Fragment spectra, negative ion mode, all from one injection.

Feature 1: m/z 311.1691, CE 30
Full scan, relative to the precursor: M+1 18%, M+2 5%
(139.113;1) [C9H15O-], (146.961;1), (171.102;2) [C9H15O3-], (174.956;1), (183.012;5) [C8H7O3S-], (184.020;2) [C8H8O3S-•], (197.118;1) [C11H17O3-], (211.134;1) [C12H19O3-], (293.212;2), (311.168;100) [precursor]
Interpretation: Likely formula C17H28O3S ([M-H]-, ion C17H27O3S-). Observed at 1.9 min.
Candidates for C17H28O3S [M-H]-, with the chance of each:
0.08 4-undecan-2-ylbenzenesulfonic acid, CCCCCCCCCC(C)c1ccc(S(=O)(=O)O)cc1
0.06 4-undecan-3-ylbenzenesulfonic acid, CCCCCCCCC(CC)c1ccc(S(=O)(=O)O)cc1
0.86 none of these

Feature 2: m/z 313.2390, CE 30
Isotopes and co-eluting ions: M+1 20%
(127.112;4) [C8H15O-], (129.092;8) [C7H13O2-], (171.102;15) [C9H15O3-], (183.139;16) [C11H19O2-], (195.139;4) [C12H19O2-], (201.113;42) [C10H17O4-], (277.217;10) [C18H29O2-], (295.227;14) [C18H31O3-], (311.222;3), (313.238;100) [precursor]
Interpretation: Ion formula C18H33O4-; adduct and structure open. Likely class: Fatty Acyls. Observed at 1.9 min.

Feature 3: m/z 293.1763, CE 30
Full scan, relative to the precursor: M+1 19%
(96.960;7), (192.115;4), (220.147;42) [C14H20O2-•], (221.154;100) [C14H21O2-], (236.105;63) [C13H16O4-•], (275.201;3), (293.179;16) [precursor]
Interpretation: Formula only (level 4): ion C17H25O4-; adduct uncertain. Observed at 1.9 min.

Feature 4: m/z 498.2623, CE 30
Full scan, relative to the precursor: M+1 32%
(183.086;5), (196.038;14) [C5H11NO5P-], (203.180;10) [C15H23-], (214.048;6) [C5H13NO6P-], (225.969;5), (246.870;5), (257.227;47) [C19H29-], (301.217;100) [C20H29O2-], (399.682;5), (406.732;6)
Interpretation: Level 3: LPE 20:5 | C25H42NO7P | [M-H]-. Observed at 1.9 min.

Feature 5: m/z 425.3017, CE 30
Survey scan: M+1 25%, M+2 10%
(127.051;95) [C5H7N2O2-], (145.062;100) [C5H9N2O3-], (148.813;17), (148.831;40), (148.838;19), (227.201;35) [C14H27O2-], (228.205;77), (345.291;32) [C22H37N2O-], (379.179;23), (425.301;84) [precursor]
Interpretation: Likely formula C23H42N2O5 ([M-H]-, ion C23H41N2O5-). Observed at 1.9 min.

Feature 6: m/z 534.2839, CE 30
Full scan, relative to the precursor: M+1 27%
(152.996;19), (224.033;2), (277.217;6) [C18H29O2-], (279.233;100) [C18H31O2-], (433.234;4), (504.273;9) [C22H44NNaO8P-]
Interpretation: Ion formula C23H46NNaO9P-; adduct and structure open. Another ion of the same compound would help confirm this. Observed at 1.9 min.

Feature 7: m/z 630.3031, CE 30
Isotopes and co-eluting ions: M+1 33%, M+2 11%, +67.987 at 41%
(112.985;100) [C2H2NaO4-], (140.904;3), (159.821;3), (238.094;3), (277.217;9) [C18H29O2-], (279.233;6) [C18H31O2-], (324.793;3), (358.174;3), (502.293;3), (566.371;3)
Interpretation: Ion formula C28H50NNaO11P-; adduct and structure open. Another ion of the same compound would help confirm this. Observed at 1.9 min.

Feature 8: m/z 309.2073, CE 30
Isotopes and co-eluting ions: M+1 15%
(83.050;38) [C5H7O-], (96.960;54), (125.097;45) [C8H13O-], (137.096;56) [C9H13O-], (152.084;62) [C9H12O2-•], (155.107;41) [C9H15O2-], (171.102;79) [C9H15O3-], (209.118;44) [C12H17O3-], (247.207;58) [C17H27O-], (291.196;100) [C18H27O3-]
Interpretation: Ion formula C18H29O4-; adduct and structure open. Likely class: Fatty Acyls. Observed at 1.9 min.

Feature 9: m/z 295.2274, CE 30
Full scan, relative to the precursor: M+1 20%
(113.097;3) [C7H13O-], (157.087;2), (171.102;3) [C9H15O3-], (179.144;2) [C12H19O-], (183.139;2) [C11H19O2-], (195.139;26) [C12H19O2-], (209.154;5) [C13H21O2-], (251.201;12) [C16H27O2-], (277.217;46) [C18H29O2-], (295.227;100) [precursor]
Interpretation: Ion formula C18H31O3-; adduct and structure open. Likely class: Fatty Acyls. Observed at 1.9 min.

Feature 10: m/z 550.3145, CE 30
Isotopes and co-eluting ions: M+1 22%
(101.960;2), (152.995;2), (265.217;100) [C17H29O2-], (279.808;2), (281.248;2), (490.294;7) [C24H45NO7P-]
Interpretation: Fragments are those of a lysophosphatidylcholine. Mass fits LPC 17:2, C25H48NO7P, as [M+HCOO]-. Observed at 2.0 min.

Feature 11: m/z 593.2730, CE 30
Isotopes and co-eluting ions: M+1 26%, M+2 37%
(152.995;100) [C3H6O5P-], (180.807;8), (241.012;52) [C6H10O8P-], (253.914;8), (277.217;97) [C18H29O2-], (315.049;48) [C9H16O10P-], (349.208;8), (353.108;8), (593.272;68) [precursor]
Interpretation: Level 3: LPI 18:3 | C27H47O12P | [M-H]-. Double-bond position and branching are not determined. Observed at 2.0 min.

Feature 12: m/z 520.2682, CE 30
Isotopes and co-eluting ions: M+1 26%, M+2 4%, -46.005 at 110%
(152.996;100) [C3H6O5P-], (171.006;5) [C3H8O6P-], (433.236;22) [C21H38O7P-]
Interpretation: Ion formula C24H43NO9P-; adduct and structure open. Observed at 2.0 min.

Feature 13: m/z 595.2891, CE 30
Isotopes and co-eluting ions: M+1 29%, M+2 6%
(152.996;80) [C3H6O5P-], (171.006;3), (223.001;9) [C6H8O7P-], (241.012;40) [C6H10O8P-], (259.022;3), (279.233;100) [C18H31O2-], (315.048;37) [C9H16O10P-], (333.059;2), (415.225;6) [C21H36O6P-], (595.289;81) [precursor]
Interpretation: Lipid: LPI 18:2 (C27H49O12P, [M-H]-). Observed at 2.0 min.

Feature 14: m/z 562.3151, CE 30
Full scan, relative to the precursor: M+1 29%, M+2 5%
(152.996;2), (224.069;5) [C7H15NO5P-], (242.080;3), (277.217;100) [C18H29O2-], (502.293;13) [C25H45NO7P-]
Interpretation: lysophosphatidylcholine; LPC 18:3; C26H48NO7P; [M+HCOO]-. Double-bond position and branching are not determined. Observed at 2.0 min.

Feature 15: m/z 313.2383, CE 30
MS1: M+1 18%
(127.112;4) [C8H15O-], (129.092;7) [C7H13O2-], (171.102;12) [C9H15O3-], (183.139;14) [C11H19O2-], (201.113;25) [C10H17O4-], (255.233;3) [C16H31O2-], (277.217;10) [C18H29O2-], (295.227;14) [C18H31O3-], (311.222;3), (313.238;100) [precursor]
Interpretation: Ion formula C18H33O4-; adduct and structure open. Likely class: Fatty Acyls. Observed at 2.0 min.

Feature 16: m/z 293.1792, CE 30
(96.960;52) [HO4S-], (113.097;11), (167.107;2), (185.118;2), (192.115;2), (220.147;21), (221.154;46) [C14H21O2-], (236.105;33), (249.222;2), (293.179;100) [precursor]
Interpretation: Myristyl sulfate, C14H30O4S, [M-H]-, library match (level 2). SMILES C(CC)CCCCCCCCCCCOS(=O)(=O)O Chain isomers are possible. Observed at 2.0 min.

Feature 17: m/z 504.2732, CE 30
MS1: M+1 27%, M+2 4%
(152.995;6) [C3H6O5P-], (279.233;100) [C18H31O2-], (504.274;3) [precursor]
Interpretation: Likely formula C24H44NO8P ([M-H]-, ion C24H43NO8P-). Likely class: Glycerophospholipids. Observed at 2.0 min.
Candidates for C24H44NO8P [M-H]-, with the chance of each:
0.18 CCCCCC=CCC=CCCCCCCCC(=O)OCC(O)COP(=O)(O)OCCNC=O (in silico)
0.06 CCCCC=CCC=CCCCCCCCC(=O)NCCOP(=O)(O)OCC(O)COC(C)=O
0.76 none of these

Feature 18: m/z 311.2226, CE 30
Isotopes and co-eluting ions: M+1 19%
(113.097;37) [C7H13O-], (146.961;42), (171.102;76) [C9H15O3-], (174.956;76), (183.012;51), (185.118;31) [C10H17O3-], (211.134;29) [C12H19O3-], (249.222;55) [C17H29O-], (293.212;100) [C18H29O3-], (311.222;100) [precursor]
Interpretation: Ion formula C18H31O4-; adduct and structure open. Likely class: Fatty Acyls. Observed at 2.0 min.

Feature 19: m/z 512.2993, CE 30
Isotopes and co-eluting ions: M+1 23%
(224.069;5) [C7H15NO5P-], (227.201;100) [C14H27O2-], (452.278;20) [C21H43NO7P-]
Interpretation: Lipid: LPC 14:0 (C22H46NO7P, [M+HCOO]-). Observed at 2.0 min.

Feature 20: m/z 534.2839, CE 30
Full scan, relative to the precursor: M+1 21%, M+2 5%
(76.984;3), (152.995;25), (159.200;3), (224.033;4), (269.954;3), (277.217;7) [C18H29O2-], (279.233;100) [C18H31O2-], (413.435;3), (433.233;3), (504.272;16) [C22H44NNaO8P-]
Interpretation: Ion formula C23H46NNaO9P-; adduct and structure open. Another ion of the same compound would help confirm this. Observed at 2.0 min.

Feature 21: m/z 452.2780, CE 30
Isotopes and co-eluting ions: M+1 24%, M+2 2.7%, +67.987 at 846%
(78.959;12) [O3P-], (152.996;29) [C3H6O5P-], (171.006;26) [C3H8O6P-], (214.050;1), (253.217;3) [C16H29O2-], (254.221;2), (255.223;3), (378.241;11) [C18H37NO5P-], (452.278;100) [precursor]
Interpretation: Ion formula C21H43NO7P-; adduct and structure open. Likely class: Glycerophospholipids. Observed at 2.0 min.

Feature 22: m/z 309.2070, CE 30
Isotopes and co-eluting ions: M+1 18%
(83.050;28) [C5H7O-], (125.097;31) [C8H13O-], (137.097;27) [C9H13O-], (165.128;30) [C11H17O-], (171.102;40) [C9H15O3-], (209.154;27) [C13H21O2-], (247.207;37) [C17H27O-], (265.217;37) [C17H29O2-], (291.196;100) [C18H27O3-], (309.206;27) [precursor]
Interpretation: Ion formula C18H29O4-; adduct and structure open. Observed at 2.0 min.

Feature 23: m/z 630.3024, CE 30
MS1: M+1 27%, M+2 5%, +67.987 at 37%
(101.863;11), (112.985;100) [C2H2NaO4-], (118.069;10), (132.138;9), (198.924;10), (268.813;10), (277.216;12) [C18H29O2-], (289.123;10) [C20H17O2-], (369.812;9), (517.976;9)
Interpretation: Ion formula C28H50NNaO11P-; adduct and structure open. Another ion of the same compound would help confirm this. Observed at 2.0 min.

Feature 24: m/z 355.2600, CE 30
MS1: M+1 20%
(101.072;5) [C4H9N2O-], (109.041;8) [C5H5N2O-], (127.051;97) [C5H7N2O2-], (128.035;13) [C5H6NO3-], (145.062;100) [C5H9N2O3-], (226.217;37) [C14H28NO-], (293.260;100) [C18H33N2O-], (311.270;7) [C18H35N2O2-], (337.250;7) [C19H33N2O3-], (355.260;46) [precursor]
Interpretation: Ion formula C19H35N2O4-; adduct and structure open. Likely class: Carboxylic acids and derivatives. Observed at 2.1 min.

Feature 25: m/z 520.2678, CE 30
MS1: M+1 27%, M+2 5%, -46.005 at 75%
(152.996;100) [C3H6O5P-], (171.006;5) [C3H8O6P-], (433.236;21) [C21H38O7P-]
Interpretation: Ion formula C24H43NO9P-; adduct and structure open. Observed at 2.1 min.

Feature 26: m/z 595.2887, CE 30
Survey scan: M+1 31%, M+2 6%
(78.959;3), (152.996;92) [C3H6O5P-], (171.006;3), (223.001;12) [C6H8O7P-], (241.012;45) [C6H10O8P-], (259.022;2), (279.233;100) [C18H31O2-], (315.048;42) [C9H16O10P-], (415.225;4) [C21H36O6P-], (595.289;74) [precursor]
Interpretation: [M-H]- of LPI 18:2, C27H49O12P (rule-based lipid annotation). Observed at 2.1 min.

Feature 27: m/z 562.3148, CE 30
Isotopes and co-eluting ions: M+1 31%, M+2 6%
(152.996;2), (224.069;3), (242.080;5) [C7H17NO6P-], (277.217;100) [C18H29O2-], (502.293;12) [C25H45NO7P-]
Interpretation: Level 3: LPC 18:3 | C26H48NO7P | [M+HCOO]-. Observed at 2.1 min.

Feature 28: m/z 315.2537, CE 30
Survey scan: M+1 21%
(110.099;1), (127.112;1) [C8H15O-], (141.128;1) [C9H17O-], (158.924;1), (171.102;1) [C9H15O3-], (171.138;1) [C10H19O2-], (279.233;1) [C18H31O2-], (297.243;18) [C18H33O3-], (313.238;7), (315.254;100) [precursor]
Interpretation: [M-H]- of 9,10-Dihydroxystearic acid (C18H36O4); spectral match. CCCCCCCCC(O)C(O)CCCCCCCC(=O)O Chain isomers are possible. Observed at 2.1 min.

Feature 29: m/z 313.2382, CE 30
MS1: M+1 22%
(75.008;6) [C2H3O3-], (129.092;9) [C7H13O2-], (171.102;8) [C9H15O3-], (183.139;24) [C11H19O2-], (195.139;6) [C12H19O2-], (201.113;35) [C10H17O4-], (255.233;9) [C16H31O2-], (277.217;9) [C18H29O2-], (295.228;14) [C18H31O3-], (313.238;100) [precursor]
Interpretation: Ion formula C18H33O4-; adduct and structure open. Likely class: Fatty Acyls. Observed at 2.1 min.

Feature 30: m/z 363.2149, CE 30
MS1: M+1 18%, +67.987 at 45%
(100.933;2), (130.983;4), (158.978;10), (171.102;14) [C9H15O3-], (195.139;12) [C12H19O2-], (231.755;2), (277.217;41) [C18H29O2-], (295.227;100) [C18H31O3-], (317.210;12) [C18H30NaO3-]
Interpretation: Ion formula C19H32NaO5-; adduct and structure open. Another ion of the same compound would help confirm this. Observed at 2.1 min.

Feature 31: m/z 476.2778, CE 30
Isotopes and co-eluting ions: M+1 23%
(78.959;13) [O3P-], (152.996;32) [C3H6O5P-], (171.006;23) [C3H8O6P-], (277.217;38) [C18H29O2-], (278.220;45), (279.223;58), (279.233;42) [C18H31O2-], (280.237;5), (402.242;12) [C20H37NO5P-], (476.278;100) [precursor]
Interpretation: [M-H]- of LPE 18:2, C23H44NO7P (rule-based lipid annotation). Observed at 2.1 min.

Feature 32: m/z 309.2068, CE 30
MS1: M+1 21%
(104.954;42), (137.097;56) [C9H13O-], (152.084;28) [C9H12O2-•], (165.128;28) [C11H17O-], (171.102;58) [C9H15O3-], (183.906;30), (209.117;34) [C12H17O3-], (209.154;50) [C13H21O2-], (291.196;100) [C18H27O3-], (309.206;40) [precursor]
Interpretation: Ion formula C18H29O4-; adduct and structure open. Observed at 2.2 min.

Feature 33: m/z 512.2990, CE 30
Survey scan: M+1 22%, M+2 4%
(124.896;4), (165.216;4), (227.201;100) [C14H27O2-], (233.044;4), (242.080;4) [C7H17NO6P-], (452.278;15) [C21H43NO7P-], (482.228;5)
Interpretation: lysophosphatidylcholine; LPC 14:0; C22H46NO7P; [M+HCOO]-. Observed at 2.2 min.

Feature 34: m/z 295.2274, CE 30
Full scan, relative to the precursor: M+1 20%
(113.097;3), (171.102;30) [C9H15O3-], (179.144;3), (195.139;35) [C12H19O2-], (233.227;2), (251.201;4) [C16H27O2-], (277.217;88) [C18H29O2-], (295.227;100) [precursor]
Interpretation: Ion formula C18H31O3-; adduct and structure open. Likely class: Fatty Acyls. Observed at 2.2 min.

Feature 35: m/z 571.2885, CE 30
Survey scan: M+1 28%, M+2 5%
(78.959;3), (152.996;100) [C3H6O5P-], (171.006;3), (223.001;15) [C6H8O7P-], (241.012;37) [C6H10O8P-], (255.233;74) [C16H31O2-], (259.023;3), (279.233;3), (315.048;43) [C9H16O10P-], (571.288;80) [precursor]
Interpretation: LPI 16:0, C25H49O12P, [M-H]-; lysophosphatidylinositol by its class-specific fragments. Observed at 2.2 min.

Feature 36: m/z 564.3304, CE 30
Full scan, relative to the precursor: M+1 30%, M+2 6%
(242.080;3), (279.233;100) [C18H31O2-], (504.310;7) [C25H47NO7P-]
Interpretation: Likely formula C26H50NO7P ([M+HCOO]-, ion C27H51NO9P-). Likely class: Glycerophospholipids. Observed at 2.2 min.

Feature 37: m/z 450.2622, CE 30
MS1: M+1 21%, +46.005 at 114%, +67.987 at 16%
(196.038;5) [C5H11NO5P-], (214.048;3), (253.217;100) [C16H29O2-]
Interpretation: LPE 16:1, C21H42NO7P, [M-H]-; lysophosphatidylethanolamine by its class-specific fragments. Observed at 2.2 min.

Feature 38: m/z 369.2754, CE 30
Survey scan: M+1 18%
(101.071;5) [C4H9N2O-], (109.040;9) [C5H5N2O-], (127.051;97) [C5H7N2O2-], (128.035;11) [C5H6NO3-], (145.062;100) [C5H9N2O3-], (240.233;24) [C15H30NO-], (307.275;95) [C19H35N2O-], (325.286;10) [C19H37N2O2-], (351.265;12) [C20H35N2O3-], (369.275;58) [precursor]
Interpretation: Likely formula C20H38N2O4 ([M-H]-, ion C20H37N2O4-). Likely class: Carboxylic acids and derivatives. Observed at 2.2 min.
Candidates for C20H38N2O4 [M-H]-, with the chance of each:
0.17 5-amino-5-oxo-2-(pentadecanoylamino)pentanoic acid, CCCCCCCCCCCCCCC(=O)NC(CCC(N)=O)C(=O)O (in silico)
0.83 none of these

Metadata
Sample origin: Helicoverpa armigera
Instrument: Thermo Fusion Tribrid Orbitrap
Method: negative mode
Treatment: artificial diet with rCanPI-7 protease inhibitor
Medium: artificial diet
Material: whole larvae
Time: early response (0.5-6 h)
Sample metadata: sample source: Early
Project: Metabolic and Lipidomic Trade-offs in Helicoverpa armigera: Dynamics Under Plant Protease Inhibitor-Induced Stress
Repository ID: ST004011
